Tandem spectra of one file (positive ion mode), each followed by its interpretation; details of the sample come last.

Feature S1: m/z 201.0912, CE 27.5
115.0546 2 C9H7+ loss of C4H6O2
116.0624 1
128.0624 1
129.0703 3 C10H9+ loss of C3H4O2
130.0781 3
139.0545 1
140.0621 2
141.0699 1
143.0493 2 C10H7O+ loss of C3H6O
145.1015 1
156.0575 1
157.0651 37 C11H9O+ loss of C2H4O
158.0729 20 C11H10O+•
161.0599 1
171.0445 1
172.0524 1
185.0598 3 C12H9O2+ loss of CH4
186.0678 8 C12H10O2+•
201.0912 100 precursor
Ion formula C13H13O2+; adduct and structure open.

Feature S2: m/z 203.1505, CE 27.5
58.0660 1
70.0660 100 C4H8N+
71.0613 29 C3H7N2+
72.0817 5 C4H10N+
86.0972 4
88.0876 39 C3H10N3+
97.0765 1 C5H9N2+
112.0875 1
115.0869 7 C5H11N2O+ loss of C3H8N2O
116.0710 47 C5H10NO2+ loss of C3H9N3
119.0196 2
126.1024 1 C6H12N3+ loss of C2H7NO2
133.0972 6 C5H13N2O2+ loss of C3H6N2
143.0189 2
158.0928 6
158.1291 27 C7H16N3O+ loss of CH3NO
161.0297 2
172.1083 8 C7H14N3O2+ loss of CH5N
203.1505 97 precursor
C8H18N4O2, seen as [M+H]+. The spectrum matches Symmetric dimethylarginine, CN=C(NC)NCCCC(N)C(=O)O (MSI level 2). Alternative with the same formula: N,N-dimethylarginine (CN(C)C(=N)NCCCC(N)C(=O)O). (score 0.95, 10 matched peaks).

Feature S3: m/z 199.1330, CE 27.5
55.0187 4 C3H3O+
55.0551 7 C4H7+
57.0345 3
69.0707 6 C5H9+
71.0500 3
74.0973 11
79.0549 4 C6H7+
81.0706 5 C6H9+
83.0863 8 C6H11+
91.0549 11 C7H7+
93.0705 100 C7H9+
95.0498 2
98.9758 4
100.0762 3
105.0702 4
107.0861 9 C8H11+ loss of C3H8O3
111.0809 23 C7H11O+ loss of C4H8O2
116.9723 20
121.1015 40 C9H13+ loss of C2H6O3
131.9958 6
134.9585 4
139.1120 5 C9H15O+ loss of C2H4O2
140.0475 3
149.0961 6 C10H13O+ loss of CH6O2
152.9694 6
157.9744 4
167.1070 5 C10H15O2+ loss of CH4O
175.9855 21
Likely formula C11H18O3 ([M+H]+, ion C11H19O3+).

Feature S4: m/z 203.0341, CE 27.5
81.0707 1
91.0548 3
93.0707 1
95.0863 1
103.0546 1
105.0705 1
119.0498 1
119.0859 2
129.0339 2
131.0494 9 C9H7O+ loss of C2O3
133.1014 1
143.0856 1
147.0443 48 C9H7O2+ loss of C2O2
147.1167 1
157.0289 1
159.0444 3 C10H7O2+ loss of CO2
159.1169 1
172.0886 1
173.0605 1
175.0392 13 C10H7O3+ loss of CO
175.1487 1
185.0237 1
185.1331 1
188.0829 1
203.0341 100 precursor
Likely formula C11H6O4 ([M+H]+, ion C11H7O4+). Likely class: Coumarins and derivatives.
Candidates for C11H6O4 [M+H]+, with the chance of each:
  Xanthotoxol, O=c1ccc2cc3ccoc3c(O)c2o1, p=30%
  Bergaptol, O=c1ccc2c(O)c3ccoc3cc2o1, p=8%
  none of these, p=62%

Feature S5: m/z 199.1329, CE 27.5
55.0551 27 C4H7+
57.0708 11 C4H9+
57.9357 8
66.0472 11
69.0707 13 C5H9+
74.0972 49
81.0707 7 C6H9+
83.0498 11 C5H7O+
83.0863 8 C6H11+
93.0706 11 C7H9+
95.0859 9 C7H11+
98.9759 11
100.0763 14
107.0860 19 C8H11+ loss of C3H8O3
111.0445 100 C6H7O2+ loss of C5H12O
116.9723 76
125.0600 27 C7H9O2+ loss of C4H10O
131.9957 20
134.9588 12
135.0806 15 C9H11O+ loss of C2H8O2
135.1169 20 C10H15+ loss of CH2O2 + H2O
140.0473 7
145.1013 16 C11H13+ loss of 3 H2O
152.9691 23
157.9748 7
163.1118 18 C11H15O+ loss of 2 H2O
175.9854 73
181.1225 41 C11H17O2+ loss of H2O
Likely formula C11H18O3 ([M+H]+, ion C11H19O3+).

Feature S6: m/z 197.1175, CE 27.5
67.0551 2
70.9586 7
72.9379 5
79.0551 2 C6H7+
81.0707 3 C6H9+
91.0549 12 C7H7+
93.0705 8 C7H9+
105.0704 19 C8H9+ loss of C3H8O3
107.0861 100 C8H11+ loss of C3H6O3
109.0654 4 C7H9O+ loss of C4H8O2
109.1018 5 C8H13+ loss of C3H4O3
111.9848 11
119.0859 6 C9H11+ loss of C2H6O3
121.0653 3 C8H9O+ loss of C3H8O2
123.1172 2 C9H15+ loss of C2H2O3
129.9951 2
132.9585 21
133.1015 54 C10H13+ loss of CH2O2 + H2O
135.1171 16 C10H15+ loss of CH2O3
137.0600 4 C8H9O2+ loss of C3H8O
137.0964 3 C9H13O+ loss of C2H4O2
150.9691 14
151.1120 5 C10H15O+ loss of CH2O2
155.9745 16
161.0965 16 C11H13O+ loss of 2 H2O
173.9852 16
179.1069 26 C11H15O2+ loss of H2O
197.1176 67 precursor
Level 3: C11H16O3 | [M+H]+ | Loliolide or isomer | CC1(C)CC(O)CC2(C)OC(=O)C=C12. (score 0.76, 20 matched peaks).

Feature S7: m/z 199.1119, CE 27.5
55.0551 9 C4H7+
67.0552 4 C5H7+
74.0973 8
107.0496 13 C7H7O+ loss of C7H8
115.0546 4 C9H7+ loss of C5H8O
116.9724 12
128.0624 16 C10H8+•
129.0701 44 C10H9+ loss of C4H6O
131.0491 8 C9H7O+ loss of C5H8
141.0698 5 C11H9+ loss of C3H6O
143.0858 16 C11H11+ loss of C3H4O
144.0571 4
145.0650 13 C10H9O+ loss of C4H6
153.0703 4 C12H9+ loss of C2H6O
156.0937 7
157.0650 79 C11H9O+ loss of C3H6
158.0729 20 C11H10O+•
165.0707 5 C13H9+ loss of CH6O
166.0779 7
169.0649 15 C12H9O+ loss of C2H6
170.0727 15 C12H10O+•
171.0806 42 C12H11O+ loss of C2H4
171.1168 12 C13H15+ loss of CO
175.9853 10
181.1011 6 C14H13+ loss of H2O
183.0806 9 C13H11O+ loss of CH4
184.0885 39 C13H12O+•
199.1119 100 precursor
Ion formula C14H15O+; adduct and structure open.

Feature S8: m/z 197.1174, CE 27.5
67.0549 5
70.9587 4
79.0550 6 C6H7+
81.0705 5 C6H9+
91.0549 16 C7H7+
93.0705 21 C7H9+
95.0498 7 C6H7O+
95.0863 4 C7H11+
105.0704 24 C8H9+ loss of C3H8O3
107.0860 56 C8H11+ loss of C3H6O3
109.0652 4 C7H9O+ loss of C4H8O2
109.1014 6 C8H13+ loss of C3H4O3
111.9849 6
119.0858 7 C9H11+ loss of C2H6O3
121.0654 5 C8H9O+ loss of C3H8O2
123.0445 3 C7H7O2+ loss of C4H10O
123.1170 3 C9H15+ loss of C2H2O3
132.9584 11
133.1014 62 C10H13+ loss of CH2O2 + H2O
135.1170 53 C10H15+ loss of CH2O3
137.0962 5 C9H13O+ loss of C2H4O2
150.9689 7
151.1120 6 C10H15O+ loss of CH2O2
155.9746 7
161.0963 29 C11H13O+ loss of 2 H2O
173.9849 9
179.1068 100 C11H15O2+ loss of H2O
197.1175 92 precursor
Loliolide, C11H16O3, [M+H]+, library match (level 2). SMILES CC1(C)CC(O)CC2(C)OC(=O)C=C12 Isomers are not excluded. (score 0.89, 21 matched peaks).

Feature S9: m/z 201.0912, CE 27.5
91.0552 1
93.0705 1
105.0704 1
107.0868 1
115.0546 2 C9H7+ loss of C4H6O2
116.0622 1
117.0704 1
119.0862 1
128.0619 1
129.0702 3 C10H9+ loss of C3H4O2
130.0782 3
131.0858 1
140.0627 1
141.0700 2 C11H9+ loss of C2H4O2
143.0495 1 C10H7O+ loss of C3H6O
145.0654 1
145.1012 2 C11H13+ loss of C2O2
156.0574 1
157.0650 34 C11H9O+ loss of C2H4O
158.0729 20 C11H10O+•
159.1170 2
161.0601 1
171.0439 1
172.0520 2
173.1328 1
185.0600 2 C12H9O2+ loss of CH4
186.0677 7 C12H10O2+•
201.0912 100 precursor
Ion formula C13H13O2+; adduct and structure open.

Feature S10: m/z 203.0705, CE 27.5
67.0551 4
69.0708 3
72.0817 4
79.0551 6 C6H7+
81.0343 7 C5H5O+
81.0706 8
91.0549 4
93.0705 3
95.0861 9
103.0546 2
105.0704 10 C8H9+ loss of C4H2O3
107.0861 5
109.1017 9
115.0547 41 C9H7+ loss of C3H4O3
117.0702 12 C9H9+ loss of C3H2O3
119.0859 6 C9H11+ loss of C3O3
121.1017 3
129.0700 2
133.1015 6
135.0443 100 C8H7O2+ loss of C4H4O
143.0493 43 C10H7O+ loss of C2H4O2
145.0650 24 C10H9O+ loss of C2H2O2
147.1169 11
155.0605 5
161.1330 3
173.0600 69 C11H9O2+ loss of CH2O
185.0599 45 C12H9O2+ loss of H2O
203.0705 10 precursor
Ion formula C12H11O3+; adduct and structure open.

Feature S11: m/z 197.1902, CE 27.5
55.0552 37 C4H7+
57.0708 14 C4H9+
67.0552 35 C5H7+
69.0707 28 C5H9+
70.9588 30
72.9380 15
79.0550 7 C6H7+
81.0707 72 C6H9+
83.0863 32 C6H11+
93.0705 7 C7H9+
95.0862 85 C7H11+
97.1019 31 C7H13+
105.0702 6
107.0860 15 C8H11+ loss of C5H14O
109.1017 97 C8H13+ loss of C5H12O
111.9848 41
123.1172 100 C9H15+ loss of C4H10O
129.9955 13
132.9585 84
133.1012 10
137.0599 11
137.1327 35 C10H17+ loss of C3H8O
150.9690 59
155.9744 59
161.0965 6
173.9851 68
179.1072 13
179.1797 24 C13H23+ loss of H2O
Likely formula C13H24O ([M+H]+, ion C13H25O+).

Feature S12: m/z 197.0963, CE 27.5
70.9587 6
72.9379 2
81.0705 2 C6H9+
91.0550 2 C7H7+
95.0862 1
111.9849 5
129.0699 1 C10H9+ loss of C4H4O
129.9952 2
132.9585 12
141.0700 11 C11H9+ loss of C3H4O
150.9691 11
151.0756 4
152.0621 3 C12H8+•
153.0700 3 C12H9+ loss of C2H4O
154.0779 15 C12H10+•
155.0493 2 C11H7O+ loss of C3H6
155.9744 9
167.0857 6 C13H11+ loss of CH2O
168.0572 8 C12H8O+•
169.0652 9 C12H9O+ loss of C2H4
169.1014 25 C13H13+ loss of CO
173.9851 10
179.0705 7
179.0858 5 C14H11+ loss of H2O
179.1068 1
181.0645 2 C13H9O+ loss of CH4
182.0729 17 C13H10O+•
197.0965 100
Ion formula C14H13O+; adduct and structure open.

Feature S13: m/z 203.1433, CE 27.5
67.0551 31 C5H7+
69.0708 10 C5H9+
79.0550 15 C6H7+
81.0706 19 C6H9+
91.0549 26 C7H7+
93.0705 14 C7H9+
95.0498 36 C6H7O+
95.0862 13 C7H11+
105.0704 21 C8H9+ loss of C6H10O
107.0497 5 C7H7O+ loss of C7H12
107.0861 10 C8H11+ loss of C6H8O
117.0703 10 C9H9+ loss of C5H10O
119.0859 29 C9H11+ loss of C5H8O
121.0652 7 C8H9O+ loss of C6H10
129.0701 13 C10H9+ loss of C4H10O
131.0858 26 C10H11+ loss of C4H8O
133.0651 6 C9H9O+ loss of C5H10
133.1015 12 C10H13+ loss of C4H6O
135.0807 7 C9H11O+ loss of C5H8
143.0857 17 C11H11+ loss of C3H8O
147.0806 15 C10H11O+ loss of C4H8
147.1170 8 C11H15+ loss of C3H4O
157.1015 11 C12H13+ loss of C2H6O
159.1170 7 C12H15+ loss of C2H4O
161.0963 7 C11H13O+ loss of C3H6
175.1483 9 C13H19+ loss of CO
185.1328 24 C14H17+ loss of H2O
203.1433 100 precursor
Ion formula C14H19O+; adduct and structure open.

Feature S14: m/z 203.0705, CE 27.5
69.8834 2
79.0550 4
81.0342 3
91.0549 4
95.0861 3
103.0548 6 C8H7+
105.0705 34 C8H9+ loss of C4H2O3
115.0547 76 C9H7+ loss of C3H4O3
117.0703 27 C9H9+ loss of C3H2O3
119.0859 36 C9H11+ loss of C3O3
127.0544 2
128.0623 3
129.0703 4 C10H9+ loss of C2H2O3
131.0493 3
133.1013 5
135.0443 50 C8H7O2+ loss of C4H4O
143.0494 73 C10H7O+ loss of C2H4O2
145.0650 41 C10H9O+ loss of C2H2O2
147.1170 4
155.0492 4
155.0607 9
161.0603 4 C10H9O2+ loss of C2H2O
172.0522 2
173.0601 100 C11H9O2+ loss of CH2O
175.0753 4 C11H11O2+ loss of CO
184.0758 2
185.0600 72 C12H9O2+ loss of H2O
203.0699 10 precursor
Ion formula C12H11O3+; adduct and structure open.

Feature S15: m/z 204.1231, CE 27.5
55.0552 6 C4H7+
58.0661 13 C3H8N+
59.0501 21 C3H7O+
60.0453 10 C2H6NO+
60.0817 1
69.9602 1
72.0816 100 C4H10N+
84.0450 2
85.0292 1
86.0972 1
87.0448 6 C4H7O2+
96.0450 1
97.0291 1
118.0866 29 C5H12NO2+ loss of C4H6O2
126.0555 2
138.0555 1
144.0809 4
145.0844 9
158.1178 25 C8H16NO2+ loss of CH2O2
186.1122 2
204.1231 3 precursor
Ion formula C9H18NO4+; adduct and structure open.

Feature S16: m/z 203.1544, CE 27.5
58.0660 1
60.0816 7 C3H10N+
117.0702 2
143.0730 1
144.0808 100 C10H10N+ loss of C3H9N
203.1544 8 precursor
Ion formula C13H19N2+; adduct and structure open.
Candidates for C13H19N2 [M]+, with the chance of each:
  N,N,N-trimethyltryptamine, C[N+](C)(C)CCc1c[nH]c2ccccc12, p=30%
  none of these, p=70%

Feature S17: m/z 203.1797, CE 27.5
55.0551 5 C4H7+
57.0706 2
67.0551 13 C5H7+
69.0708 8 C5H9+
79.0550 7 C6H7+
81.0707 28 C6H9+
83.0862 2
91.0549 12 C7H7+
93.0705 14 C7H9+
95.0862 40 C7H11+
97.1018 1
105.0704 42 C8H9+ loss of C7H14
107.0860 29 C8H11+ loss of C7H12
109.1017 28 C8H13+ loss of C7H10
117.0699 1
119.0860 29 C9H11+ loss of C6H12
121.1016 13 C9H13+ loss of C6H10
123.1173 7 C9H15+ loss of C6H8
131.0861 3 C10H11+ loss of C5H12
133.1014 23 C10H13+ loss of C5H10
135.1170 3 C10H15+ loss of C5H8
145.1015 3 C11H13+ loss of C4H10
147.1170 60 C11H15+ loss of C4H8
159.1171 2
161.1328 16 C12H17+ loss of C3H6
175.1486 7 C13H19+ loss of C2H4
189.1158 2
203.1798 100 precursor
Ion formula C15H23+; adduct and structure open.

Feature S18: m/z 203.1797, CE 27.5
55.0550 3 C4H7+
56.9727 1
57.0707 1
67.0552 12 C5H7+
69.0708 6 C5H9+
79.0549 5 C6H7+
81.0707 22 C6H9+
91.0548 9 C7H7+
93.0705 19 C7H9+
95.0862 47 C7H11+
105.0704 31 C8H9+ loss of C7H14
107.0860 28 C8H11+ loss of C7H12
109.1016 33 C8H13+ loss of C7H10
119.0859 27 C9H11+ loss of C6H12
121.1015 13 C9H13+ loss of C6H10
123.1174 6 C9H15+ loss of C6H8
133.1014 18 C10H13+ loss of C5H10
135.1168 3 C10H15+ loss of C5H8
145.1013 1
147.1170 35 C11H15+ loss of C4H8
161.1326 17 C12H17+ loss of C3H6
175.1485 7 C13H19+ loss of C2H4
203.1797 100 precursor
Ion formula C15H23+; adduct and structure open.

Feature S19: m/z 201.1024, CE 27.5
55.0550 1 C4H7+
67.0552 1 C5H7+
68.0504 5 C4H6N+
69.0343 1 C4H5O+
69.9894 1
71.0501 1 C4H7O+
72.0815 1
81.0706 1 C6H9+
83.0498 2 C5H7O+
84.0531 1
84.0814 1
86.0969 1
95.0497 1 C6H7O+
95.0861 1
98.9760 2
116.9863 1
118.9679 5
129.0701 1 C10H9+ loss of C2H4N2O
133.9914 1
141.0116 1
154.9649 2
155.0902 1
158.0603 2 C10H8NO+ loss of C2H5N
160.0760 16 C10H10NO+ loss of C2H3N
177.9808 5
184.0759 4 C12H10NO+ loss of NH3
186.0788 2 C11H10N2O+•
201.1026 100 precursor
Ion formula C12H13N2O+; adduct and structure open. Likely class: Harmala alkaloids.

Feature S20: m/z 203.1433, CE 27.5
55.0551 7 C4H7+
67.0551 32 C5H7+
69.0708 11 C5H9+
79.0550 18 C6H7+
81.0707 20 C6H9+
91.0549 29 C7H7+
93.0705 15 C7H9+
95.0498 30 C6H7O+
95.0862 18 C7H11+
105.0704 26 C8H9+ loss of C6H10O
107.0861 12 C8H11+ loss of C6H8O
109.1018 8 C8H13+ loss of C6H6O
117.0704 10 C9H9+ loss of C5H10O
119.0859 34 C9H11+ loss of C5H8O
128.0622 7 C10H8+•
129.0702 13 C10H9+ loss of C4H10O
131.0859 26 C10H11+ loss of C4H8O
133.1015 17 C10H13+ loss of C4H6O
135.0806 7 C9H11O+ loss of C5H8
143.0857 17 C11H11+ loss of C3H8O
147.0806 16 C10H11O+ loss of C4H8
147.1172 15 C11H15+ loss of C3H4O
157.1015 12 C12H13+ loss of C2H6O
159.1172 7 C12H15+ loss of C2H4O
161.0963 8 C11H13O+ loss of C3H6
175.1485 9 C13H19+ loss of CO
185.1328 21 C14H17+ loss of H2O
203.1434 100 precursor
Ion formula C14H19O+; adduct and structure open.

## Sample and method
Organism listed for the study: Zanthoxylum armatum
Mass spectrometer: Q Exactive
Project: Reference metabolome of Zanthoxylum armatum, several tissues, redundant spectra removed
